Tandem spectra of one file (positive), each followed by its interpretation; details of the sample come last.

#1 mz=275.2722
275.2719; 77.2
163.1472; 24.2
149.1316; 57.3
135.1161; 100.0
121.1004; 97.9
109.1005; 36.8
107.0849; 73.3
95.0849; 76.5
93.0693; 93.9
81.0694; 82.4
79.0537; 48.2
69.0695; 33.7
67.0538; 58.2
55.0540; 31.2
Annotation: Composition C20H35+; not identified further. Confidence 1.00. Elutes at 14.2 min.

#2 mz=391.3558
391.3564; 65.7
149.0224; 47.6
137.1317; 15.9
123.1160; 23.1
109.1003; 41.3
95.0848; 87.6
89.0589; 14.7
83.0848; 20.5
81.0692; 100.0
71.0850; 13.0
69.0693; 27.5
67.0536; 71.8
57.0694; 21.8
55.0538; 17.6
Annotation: Fragment formulas: 95.0848 C7H11+, 81.0692 C6H9+. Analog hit: FA 20:2;O | [M+H-H2O]+ | delta +84.0939 | +C6H12. Ion formula C26H47O2+. Most simply C6H12 more (longer chain), position undetermined. The formula is firmer than the structure. Elutes at 13.8 min.

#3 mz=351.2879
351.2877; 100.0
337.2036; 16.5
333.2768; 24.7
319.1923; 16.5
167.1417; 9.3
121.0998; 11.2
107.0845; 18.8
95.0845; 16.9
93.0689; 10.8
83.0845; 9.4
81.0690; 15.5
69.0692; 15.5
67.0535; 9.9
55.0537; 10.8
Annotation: Peaks explained: 333.2768 C22H37O2+, 107.0845 C8H11+, 95.0845 C7H11+. Composition C22H39O3+; not identified further. Confidence 0.98. Elutes at 14.4 min.
Possible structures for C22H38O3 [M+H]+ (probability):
- 0.30 3,4-Dimethyl-5-pentyl-2-furanundecanoic acid, CCCCCc1oc(CCCCCCCCCCC(=O)O)c(C)c1C
- 0.70 something else

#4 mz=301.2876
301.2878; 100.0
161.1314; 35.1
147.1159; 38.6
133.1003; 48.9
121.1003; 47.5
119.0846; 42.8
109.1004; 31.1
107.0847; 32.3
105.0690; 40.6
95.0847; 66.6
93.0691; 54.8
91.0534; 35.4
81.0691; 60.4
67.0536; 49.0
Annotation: Peaks explained: 95.0847 C7H11+, 93.0691 C7H9+, 81.0691 C6H9+. Composition C22H37+; not identified further. Confidence 0.97. Elutes at 14.4 min.

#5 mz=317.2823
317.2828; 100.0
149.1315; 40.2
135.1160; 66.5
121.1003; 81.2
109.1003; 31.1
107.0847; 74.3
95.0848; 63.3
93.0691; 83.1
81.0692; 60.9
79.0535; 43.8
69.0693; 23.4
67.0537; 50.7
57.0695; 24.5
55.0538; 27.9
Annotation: Main product ions: 121.1003 C9H13+, 93.0691 C7H9+. Composition C22H37O+; not identified further. Confidence 1.00. Elutes at 14.0 min.

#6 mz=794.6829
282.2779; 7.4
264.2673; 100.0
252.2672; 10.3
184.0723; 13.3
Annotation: Assigned ions: 264.2673 C18H34N+, 252.2672 C17H34N+. Ion C48H92NO7+, likely [M+H-H2O]+ of C48H93NO8; structure open. Likely class: Sphingolipids. Confidence 0.93. Elutes at 14.4 min.

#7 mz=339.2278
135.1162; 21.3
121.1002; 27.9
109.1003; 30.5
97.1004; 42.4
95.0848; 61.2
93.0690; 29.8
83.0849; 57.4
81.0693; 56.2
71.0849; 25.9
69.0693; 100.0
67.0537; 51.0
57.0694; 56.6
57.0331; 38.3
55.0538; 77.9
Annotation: Composition C21H32NaO2+; not identified further. Another ion of the same compound would help confirm this. Confidence 0.98. Elutes at 14.2 min.

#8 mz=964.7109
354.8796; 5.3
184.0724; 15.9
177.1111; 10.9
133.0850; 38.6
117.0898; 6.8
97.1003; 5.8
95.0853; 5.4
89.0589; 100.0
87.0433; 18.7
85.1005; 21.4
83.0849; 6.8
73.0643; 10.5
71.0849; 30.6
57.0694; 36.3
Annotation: Assigned ions: 133.0850 C6H13O3+, 89.0589 C4H9O2+, 87.0433 C4H7O2+, 85.1005 C6H13+, 71.0849 C5H11+, 57.0694 C4H9+. Ion C48H102NO17+, likely [M+NH4]+ of C48H98O17; structure open. Confidence 0.93. Elutes at 14.3 min.
Possible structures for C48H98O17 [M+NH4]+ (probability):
- 0.30 CCCCCCCCCCCCCCCCOCCOCCOCCOCCOCCOCCOCCOCCOCCOCCOCCOCCOCCOCCOCCOCCO
- 0.70 something else

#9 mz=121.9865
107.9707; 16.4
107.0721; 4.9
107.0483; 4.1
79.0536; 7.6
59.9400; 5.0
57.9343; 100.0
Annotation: No annotation. Elutes at 14.0 min.

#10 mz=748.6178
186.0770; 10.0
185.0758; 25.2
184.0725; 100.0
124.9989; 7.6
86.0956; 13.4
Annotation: Main product ions: 184.0725 C5H15NO4P+, 124.9989 C2H6O4P+, 86.0956 C5H12N+. ether phosphatidylcholine; PC O-34:0; C42H86NO7P; [M+H]+. Elutes at 14.4 min.

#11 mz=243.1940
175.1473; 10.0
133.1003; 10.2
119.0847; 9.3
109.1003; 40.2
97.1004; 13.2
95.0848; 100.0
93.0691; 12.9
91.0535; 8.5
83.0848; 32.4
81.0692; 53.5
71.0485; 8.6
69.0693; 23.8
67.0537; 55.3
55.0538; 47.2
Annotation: Main product ions: 95.0848 C7H11+, 81.0692 C6H9+, 67.0537 C5H7+. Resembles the [M+H-H2O]+ spectrum of FA 18:1;O2 (m/z 297.2424); the precursor differs by -C4H6. Ion formula C14H27O3+. The link is tentative. Elutes at 13.9 min.

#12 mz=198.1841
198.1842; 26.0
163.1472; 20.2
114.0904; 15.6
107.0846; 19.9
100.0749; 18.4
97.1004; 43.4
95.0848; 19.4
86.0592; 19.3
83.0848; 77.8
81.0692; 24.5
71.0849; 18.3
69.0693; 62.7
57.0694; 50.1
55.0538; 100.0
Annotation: Assigned ions: 83.0848 C6H11+, 55.0538 C4H7+. Composition C12H24NO+; not identified further. Confidence 1.00. Elutes at 14.0 min.
Possible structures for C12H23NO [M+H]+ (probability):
- 0.38 Azacyclotridecan-2-one, O=C1CCCCCCCCCCCN1
- 0.62 something else

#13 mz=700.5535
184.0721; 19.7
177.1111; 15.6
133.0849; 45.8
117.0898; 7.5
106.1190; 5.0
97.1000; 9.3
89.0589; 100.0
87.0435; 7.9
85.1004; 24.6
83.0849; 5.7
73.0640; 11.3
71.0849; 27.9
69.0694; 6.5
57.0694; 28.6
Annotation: Ion C36H78NO11+, likely [M+NH4]+ of C36H74O11; structure open. Likely class: Organooxygen compounds. Confidence 0.97. Elutes at 14.4 min.
Possible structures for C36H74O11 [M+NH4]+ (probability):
- 0.51 CCCCCCCCCCCCCCCCOCCOCCOCCOCCOCCOCCOCCOCCOCCOCCO
- 0.49 something else

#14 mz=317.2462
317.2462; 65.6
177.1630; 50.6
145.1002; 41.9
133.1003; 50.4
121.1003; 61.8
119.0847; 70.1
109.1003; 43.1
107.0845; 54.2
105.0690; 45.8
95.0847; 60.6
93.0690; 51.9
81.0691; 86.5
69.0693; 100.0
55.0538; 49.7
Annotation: Fragments: 121.1003 C9H13+, 119.0847 C9H11+, 107.0845 C8H11+, 95.0847 C7H11+, 81.0691 C6H9+, 69.0693 C5H9+. Composition C21H33O2+; not identified further. Confidence 1.00. Elutes at 13.7 min.

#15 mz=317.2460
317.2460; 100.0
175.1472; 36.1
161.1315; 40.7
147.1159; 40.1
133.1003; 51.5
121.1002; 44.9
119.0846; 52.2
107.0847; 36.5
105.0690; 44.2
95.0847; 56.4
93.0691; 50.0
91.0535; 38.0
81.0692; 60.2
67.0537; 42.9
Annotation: Main product ions: 95.0847 C7H11+, 81.0692 C6H9+. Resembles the [M+H]+ spectrum of 6-pentadeca-1,3,6,9-tetraenyloxan-2-one (CCCCCC=CCC=CCC=CC=CC1CCCC(=O)O1, m/z 303.2319); the precursor differs by +CH2. That gives C21H32O2 ([M+H]+). Likely change: one more CH2 (methylated form or homolog). The link is tentative. Elutes at 14.1 min.

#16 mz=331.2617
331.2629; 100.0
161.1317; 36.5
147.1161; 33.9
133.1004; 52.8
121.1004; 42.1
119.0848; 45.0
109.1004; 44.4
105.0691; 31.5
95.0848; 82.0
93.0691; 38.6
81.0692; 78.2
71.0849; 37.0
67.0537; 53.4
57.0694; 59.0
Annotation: Level 3: C22H34O2 | [M+H]+ | FA 22:5 or isomer. Class: fatty acid. Elutes at 13.9 min.

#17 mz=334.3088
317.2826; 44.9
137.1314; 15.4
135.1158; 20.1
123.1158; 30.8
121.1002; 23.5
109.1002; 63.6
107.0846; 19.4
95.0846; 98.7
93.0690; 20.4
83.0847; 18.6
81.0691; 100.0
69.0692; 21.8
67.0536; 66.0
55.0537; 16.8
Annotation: Fragment formulas: 95.0846 C7H11+, 81.0691 C6H9+, 67.0536 C5H7+. Composition C22H40NO+; not identified further. Likely class: Fatty Acyls. Confidence 1.00. Elutes at 14.0 min.

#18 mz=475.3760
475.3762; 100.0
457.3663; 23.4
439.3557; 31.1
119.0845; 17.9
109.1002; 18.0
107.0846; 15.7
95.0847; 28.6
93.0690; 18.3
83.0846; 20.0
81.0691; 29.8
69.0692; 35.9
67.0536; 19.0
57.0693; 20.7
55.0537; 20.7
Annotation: Fragments: 81.0691 C6H9+, 69.0692 C5H9+. Composition C30H51O4+; not identified further. Confidence 0.99. Elutes at 14.1 min.

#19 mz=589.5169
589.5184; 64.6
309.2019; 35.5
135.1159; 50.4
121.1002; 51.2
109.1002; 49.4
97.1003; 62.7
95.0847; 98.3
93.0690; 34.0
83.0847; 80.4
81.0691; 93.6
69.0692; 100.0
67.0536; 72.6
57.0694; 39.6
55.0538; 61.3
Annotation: Fragment formulas: 95.0847 C7H11+, 83.0847 C6H11+, 81.0691 C6H9+, 69.0692 C5H9+. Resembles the [M+H-H2O]+ spectrum of DG 34:1 (m/z 577.5190); the precursor differs by +C. Ion formula C38H69O4+. The formula is firmer than the structure. Elutes at 14.3 min.

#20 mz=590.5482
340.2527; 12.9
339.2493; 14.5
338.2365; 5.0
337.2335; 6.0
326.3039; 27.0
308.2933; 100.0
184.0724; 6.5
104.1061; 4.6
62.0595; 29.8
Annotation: Main product ions: 326.3039 C20H40NO2+, 308.2933 C20H38NO+, 104.1061 C5H14NO+, 62.0595 C2H8NO+. Ion C38H72NO3+, likely [M+H]+ of C38H71NO3; structure open. Confidence 0.90. Elutes at 13.8 min.
Possible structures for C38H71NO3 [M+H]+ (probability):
- 0.30 2-[(9Z)-octadecenoylamino]ethyl (9Z)-octadecenoate, CCCCCCCCC=CCCCCCCCC(=O)NCCOC(=O)CCCCCCCC=CCCCCCCCC
- 0.17 N-(2-hydroxyethyl)-N-[(Z)-octadec-9-enoyl]octadec-9-enamide, CCCCCCCCC=CCCCCCCCC(=O)N(CCO)C(=O)CCCCCCCC=CCCCCCCCC
- 0.53 something else

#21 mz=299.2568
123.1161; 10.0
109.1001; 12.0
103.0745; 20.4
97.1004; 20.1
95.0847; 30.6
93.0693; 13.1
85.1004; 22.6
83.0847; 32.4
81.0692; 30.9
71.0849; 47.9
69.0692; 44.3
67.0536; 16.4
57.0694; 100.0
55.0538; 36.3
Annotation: Peaks explained: 71.0849 C5H11+, 69.0692 C5H9+, 57.0694 C4H9+, 55.0538 C4H7+. Composition C18H35O3+; not identified further. Likely class: Glycerolipids. Confidence 1.00. Elutes at 14.4 min.

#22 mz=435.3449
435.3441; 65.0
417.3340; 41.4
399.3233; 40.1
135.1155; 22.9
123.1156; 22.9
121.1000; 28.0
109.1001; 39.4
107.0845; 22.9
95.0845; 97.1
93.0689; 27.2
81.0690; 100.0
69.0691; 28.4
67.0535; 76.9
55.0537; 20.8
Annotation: Main product ions: 95.0845 C7H11+, 81.0690 C6H9+, 67.0535 C5H7+. Composition C27H47O4+; not identified further. Confidence 0.97. Elutes at 14.2 min.

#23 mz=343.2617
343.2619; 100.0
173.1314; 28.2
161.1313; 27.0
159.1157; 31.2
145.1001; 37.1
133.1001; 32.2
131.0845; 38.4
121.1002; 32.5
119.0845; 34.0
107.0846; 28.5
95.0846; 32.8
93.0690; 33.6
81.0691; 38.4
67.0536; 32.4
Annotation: Fragments: 145.1001 C11H13+, 131.0845 C10H11+, 81.0691 C6H9+. Composition C23H35O2+; not identified further. Likely class: Fatty Acyls. Confidence 1.00. Elutes at 14.4 min.

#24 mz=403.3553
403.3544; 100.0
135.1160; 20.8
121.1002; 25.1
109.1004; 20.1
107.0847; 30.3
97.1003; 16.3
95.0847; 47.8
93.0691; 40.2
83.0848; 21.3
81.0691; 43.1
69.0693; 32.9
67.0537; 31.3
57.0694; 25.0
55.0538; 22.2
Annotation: Peaks explained: 95.0847 C7H11+, 93.0691 C7H9+, 81.0691 C6H9+, 69.0693 C5H9+. Composition C27H47O2+; not identified further. Confidence 1.00. Elutes at 14.0 min.

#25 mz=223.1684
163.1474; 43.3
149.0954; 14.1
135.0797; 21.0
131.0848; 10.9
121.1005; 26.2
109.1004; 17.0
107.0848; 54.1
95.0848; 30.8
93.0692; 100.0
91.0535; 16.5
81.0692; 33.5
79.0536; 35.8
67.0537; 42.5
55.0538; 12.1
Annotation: Fragments: 163.1474 C12H19+, 107.0848 C8H11+, 93.0692 C7H9+, 81.0692 C6H9+, 79.0536 C6H7+, 67.0537 C5H7+. Composition C14H23O2+; not identified further. Confidence 1.00. Elutes at 13.8 min.

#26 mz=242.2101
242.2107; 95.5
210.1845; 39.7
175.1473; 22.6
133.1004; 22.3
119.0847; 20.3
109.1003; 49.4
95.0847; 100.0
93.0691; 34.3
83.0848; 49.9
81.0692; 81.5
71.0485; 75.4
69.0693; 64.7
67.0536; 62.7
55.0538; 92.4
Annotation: Peaks explained: 95.0847 C7H11+, 81.0692 C6H9+, 55.0538 C4H7+. Composition C14H28NO2+; not identified further. Confidence 0.99. Elutes at 13.8 min.

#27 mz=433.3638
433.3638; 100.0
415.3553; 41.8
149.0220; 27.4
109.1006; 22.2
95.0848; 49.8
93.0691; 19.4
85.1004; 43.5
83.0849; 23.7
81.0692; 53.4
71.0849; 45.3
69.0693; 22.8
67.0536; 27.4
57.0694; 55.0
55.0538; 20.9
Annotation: Peaks explained: 415.3553 C28H47O2+, 95.0848 C7H11+, 85.1004 C6H13+, 81.0692 C6H9+, 71.0849 C5H11+, 57.0694 C4H9+. Composition C28H49O3+; not identified further. Confidence 0.99. Elutes at 14.3 min.

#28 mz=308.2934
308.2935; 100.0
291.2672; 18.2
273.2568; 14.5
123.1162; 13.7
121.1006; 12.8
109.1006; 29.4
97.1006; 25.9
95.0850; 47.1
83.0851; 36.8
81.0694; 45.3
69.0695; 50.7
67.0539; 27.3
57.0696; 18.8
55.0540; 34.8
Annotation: Assigned ions: 95.0850 C7H11+, 81.0694 C6H9+, 69.0695 C5H9+. Composition C20H38NO+; not identified further. May be an in-source fragment. Confidence 1.00. Elutes at 13.8 min.

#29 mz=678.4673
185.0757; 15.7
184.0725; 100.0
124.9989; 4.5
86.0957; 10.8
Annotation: Composition C35H69NO9P+; not identified further. Likely class: Glycerophospholipids. Confidence 0.98. Elutes at 13.9 min.

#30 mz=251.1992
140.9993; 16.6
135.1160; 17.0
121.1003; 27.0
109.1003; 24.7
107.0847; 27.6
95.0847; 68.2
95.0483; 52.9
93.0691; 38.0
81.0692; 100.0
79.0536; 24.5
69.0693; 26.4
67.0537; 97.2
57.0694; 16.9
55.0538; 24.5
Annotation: Peaks explained: 95.0847 C7H11+, 95.0483 C6H7O+, 81.0692 C6H9+, 67.0537 C5H7+. Composition C16H27O2+; not identified further. Likely class: Fatty Acyls. Confidence 1.00. Elutes at 14.3 min.

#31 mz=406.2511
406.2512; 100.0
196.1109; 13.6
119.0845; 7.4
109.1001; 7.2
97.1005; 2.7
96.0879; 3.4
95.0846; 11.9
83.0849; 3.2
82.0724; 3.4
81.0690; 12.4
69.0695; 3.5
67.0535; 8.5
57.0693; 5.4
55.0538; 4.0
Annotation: Fragment formulas: 196.1109 C14H14N+, 95.0846 C7H11+, 81.0690 C6H9+, 67.0535 C5H7+. Tentative composition C30H32N+. Confidence 0.65. Elutes at 14.0 min.

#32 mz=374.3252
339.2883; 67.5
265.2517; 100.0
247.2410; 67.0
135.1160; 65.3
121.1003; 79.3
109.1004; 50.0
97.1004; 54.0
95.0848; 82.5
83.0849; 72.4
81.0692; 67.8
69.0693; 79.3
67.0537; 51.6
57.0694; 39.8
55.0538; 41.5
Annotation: Lipid MG 18:1 (C21H40O4, [M+NH4]+), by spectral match. Class: monoacylglycerol. Elutes at 13.7 min.

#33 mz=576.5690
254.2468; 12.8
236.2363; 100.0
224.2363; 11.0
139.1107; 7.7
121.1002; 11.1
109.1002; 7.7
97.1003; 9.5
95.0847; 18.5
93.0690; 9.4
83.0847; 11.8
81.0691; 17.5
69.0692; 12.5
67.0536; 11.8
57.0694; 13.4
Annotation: Fragment formulas: 236.2363 C16H30N+, 95.0847 C7H11+, 81.0691 C6H9+. Composition C38H74NO2+; not identified further. Confidence 0.99. Elutes at 14.3 min.

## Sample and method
Species: Homo sapiens
Acquired on: Orbitrap Fusion Lumos
Group: suite 1 material B
Material: plasma (NIST RM 8231 suite)
Method: C18 HSS T3, positive mode
Extract: cold ethanol protein precipitation
Project: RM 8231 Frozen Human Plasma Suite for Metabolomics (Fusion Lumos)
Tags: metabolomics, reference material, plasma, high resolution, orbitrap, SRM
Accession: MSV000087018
